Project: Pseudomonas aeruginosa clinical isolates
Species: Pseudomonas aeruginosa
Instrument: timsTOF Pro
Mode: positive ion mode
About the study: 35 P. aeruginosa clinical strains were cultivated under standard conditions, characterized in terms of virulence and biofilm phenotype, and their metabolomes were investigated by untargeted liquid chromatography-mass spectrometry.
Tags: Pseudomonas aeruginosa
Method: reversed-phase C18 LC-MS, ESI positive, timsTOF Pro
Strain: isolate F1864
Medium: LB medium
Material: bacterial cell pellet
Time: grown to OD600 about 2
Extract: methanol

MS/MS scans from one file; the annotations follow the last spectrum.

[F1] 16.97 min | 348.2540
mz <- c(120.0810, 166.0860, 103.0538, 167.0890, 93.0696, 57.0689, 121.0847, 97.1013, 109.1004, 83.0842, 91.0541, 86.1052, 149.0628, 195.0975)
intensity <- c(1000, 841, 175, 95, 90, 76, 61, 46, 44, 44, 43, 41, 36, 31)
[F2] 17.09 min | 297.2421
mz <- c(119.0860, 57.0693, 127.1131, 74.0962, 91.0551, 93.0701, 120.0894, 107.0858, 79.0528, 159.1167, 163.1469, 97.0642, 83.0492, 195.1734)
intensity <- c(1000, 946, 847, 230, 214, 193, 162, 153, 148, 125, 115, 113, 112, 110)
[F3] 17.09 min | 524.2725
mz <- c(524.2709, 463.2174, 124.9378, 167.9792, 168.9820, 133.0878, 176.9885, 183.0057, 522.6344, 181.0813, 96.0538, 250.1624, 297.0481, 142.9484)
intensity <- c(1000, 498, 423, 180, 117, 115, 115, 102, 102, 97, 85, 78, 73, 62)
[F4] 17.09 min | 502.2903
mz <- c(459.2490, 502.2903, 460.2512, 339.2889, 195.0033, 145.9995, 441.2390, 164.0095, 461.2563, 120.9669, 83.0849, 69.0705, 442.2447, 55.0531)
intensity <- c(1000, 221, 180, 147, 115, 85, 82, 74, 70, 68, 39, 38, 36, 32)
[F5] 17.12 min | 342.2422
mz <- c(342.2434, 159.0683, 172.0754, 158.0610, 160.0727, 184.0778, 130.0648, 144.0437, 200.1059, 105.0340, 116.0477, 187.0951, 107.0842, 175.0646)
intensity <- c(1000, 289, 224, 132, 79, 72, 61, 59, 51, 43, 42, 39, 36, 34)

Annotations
F1 (348.2540): Formula C21H33NO3, ion [M+H]+. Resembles N-Dodecanoylphenylalanine (CCCCCCCCCCCC(=O)NC(Cc1ccccc1)C(=O)O) but not peak for peak; possibly an isomer. Chain, branch and double-bond positions are not determined.
Annotated peaks: m/z 103.0538 C8H7+ | m/z 109.1004 C8H13+ | m/z 120.0810 C8H10N+ | m/z 166.0860 C9H12NO2+
F2 (297.2421): Composition C18H33O3+; not identified further. May be an in-source fragment.
Annotated peaks: m/z 57.0693 C4H9+ | m/z 83.0492 C5H7O+ | m/z 91.0551 C7H7+ | m/z 93.0701 C7H9+ | m/z 97.0642 C6H9O+ | m/z 107.0858 C8H11+ | m/z 119.0860 C9H11+ | m/z 159.1167 C12H15+
F3 (524.2725): Unassigned.
F4 (502.2903): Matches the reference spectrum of LPE 18:1: C23H46NO7P, ion [M+Na]+. Compound class: lysophosphatidylethanolamine.
Annotated peaks: m/z 83.0849 C6H11+ | m/z 145.9995 C4H5NO3P+ | m/z 164.0095 C2H8NNaO4P+ | m/z 195.0033 C3H9NaO6P+ | m/z 441.2390 C21H39NaO6P+ (C2H7NO lost) | m/z 459.2490 C21H41NaO7P+ (C2H5N lost) | m/z 502.2903 C23H46NNaO7P+ (precursor)
F5 (342.2422): C22H32NO2+; most likely C22H31NO2 as [M+H]+. No structure assigned. Class: Quinolines and derivatives.
Annotated peaks: m/z 105.0340 C7H5O+ | m/z 130.0648 C9H8N+ | m/z 144.0437 C9H6NO+ | m/z 158.0610 C10H8NO+ | m/z 159.0683 C10H9NO+• | m/z 172.0754 C11H10NO+ | m/z 342.2434 C22H32NO2+ (precursor)
